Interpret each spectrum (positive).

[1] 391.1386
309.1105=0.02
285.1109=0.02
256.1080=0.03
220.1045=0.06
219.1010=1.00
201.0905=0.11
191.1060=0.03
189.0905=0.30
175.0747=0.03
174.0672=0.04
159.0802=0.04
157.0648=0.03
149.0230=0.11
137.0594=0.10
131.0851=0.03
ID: Likely formula C20H22O8 ([M+H]+, ion C20H23O8+). (p = 0.80). Eluted at 531 s.
Peaks: 219.1010 C13H15O3+ | 201.0905 C13H13O2+ | 189.0905 C12H13O2+ | 159.0802 C11H11O+ | 149.0230 C8H5O3+ | 137.0594 C8H9O2+

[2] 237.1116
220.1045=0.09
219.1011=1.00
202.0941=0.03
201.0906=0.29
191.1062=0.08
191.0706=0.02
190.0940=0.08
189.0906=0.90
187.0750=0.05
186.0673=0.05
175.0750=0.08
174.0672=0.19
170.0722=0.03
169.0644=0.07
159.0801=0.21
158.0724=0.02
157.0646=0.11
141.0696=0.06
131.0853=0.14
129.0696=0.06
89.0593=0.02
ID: Likely formula C13H16O4 ([M+H]+, ion C13H17O4+). (p = 0.99). Eluted at 530 s.
Peaks: 219.1011 C13H15O3+ (H2O lost) | 201.0906 C13H13O2+ (2 H2O lost) | 191.1062 C12H15O2+ (CH2O2 lost) | 189.0906 C12H13O2+ (CH4O2 lost) | 187.0750 C12H11O2+ (CH6O2 lost) | 175.0750 C11H11O2+ (C2H6O2 lost) | 174.0672 C11H10O2+• | 169.0644 C12H9O+ (CH8O3 lost) | 159.0801 C11H11O+ (C2H6O3 lost) | 157.0646 C11H9O+ (C2H8O3 lost) | 141.0696 C11H9+ (C2H8O4 lost) | 131.0853 C10H11+ | 129.0696 C10H9+
Ranked candidates for C13H16O4 [M+H]+: COc1cc(C2OCC3COCC32)ccc1O (0.34) | COc1cc(C23COCC2COC3)ccc1O (0.14) | none of these (0.52)

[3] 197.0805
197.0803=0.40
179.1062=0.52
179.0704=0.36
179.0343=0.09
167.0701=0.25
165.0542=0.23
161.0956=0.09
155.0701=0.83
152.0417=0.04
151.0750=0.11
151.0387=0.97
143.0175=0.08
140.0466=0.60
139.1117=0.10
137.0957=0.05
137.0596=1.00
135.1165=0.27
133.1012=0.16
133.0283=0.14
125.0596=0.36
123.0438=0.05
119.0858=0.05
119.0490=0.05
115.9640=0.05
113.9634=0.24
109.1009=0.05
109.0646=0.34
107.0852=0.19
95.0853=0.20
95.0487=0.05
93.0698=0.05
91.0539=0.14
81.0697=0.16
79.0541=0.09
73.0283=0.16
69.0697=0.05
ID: Likely formula C10H12O4 ([M+H]+, ion C10H13O4+). (p = 0.72). Eluted at 530 s.
Peaks: 197.0803 precursor | 179.0704 C10H11O3+ (H2O lost) | 167.0701 C9H11O3+ (CH2O lost) | 165.0542 C9H9O3+ (CH4O lost) | 155.0701 C8H11O3+ (C2H2O lost) | 151.0750 C9H11O2+ (CH2O2 lost) | 151.0387 C8H7O3+ (C2H6O lost) | 140.0466 C7H8O3+• | 137.0596 C8H9O2+ (C2H4O2 lost) | 133.0283 C8H5O2+ (C2H8O2 lost) | 125.0596 C7H9O2+ (C3H4O2 lost) | 123.0438 C7H7O2+ (C3H6O2 lost) | 119.0858 C9H11+ (CH2O4 lost) | 119.0490 C8H7O+ (C2H6O3 lost) | 109.1009 C8H13+ (C2O4 lost) | 109.0646 C7H9O+ (C3H4O3 lost) | 107.0852 C8H11+ (C2H2O4 lost) | 95.0853 C7H11+ | 95.0487 C6H7O+ | 93.0698 C7H9+ | 91.0539 C7H7+ | 81.0697 C6H9+ | 79.0541 C6H7+ | 73.0283 C3H5O2+ | 69.0697 C5H9+

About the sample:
The study covers: Bacteria, Fungi
MS platform: Q Exactive Plus
Method: reverse phase LC-MS/MS, Q Exactive Plus
Extract: 50% methanol soak
Material: wood shavings extract
Project: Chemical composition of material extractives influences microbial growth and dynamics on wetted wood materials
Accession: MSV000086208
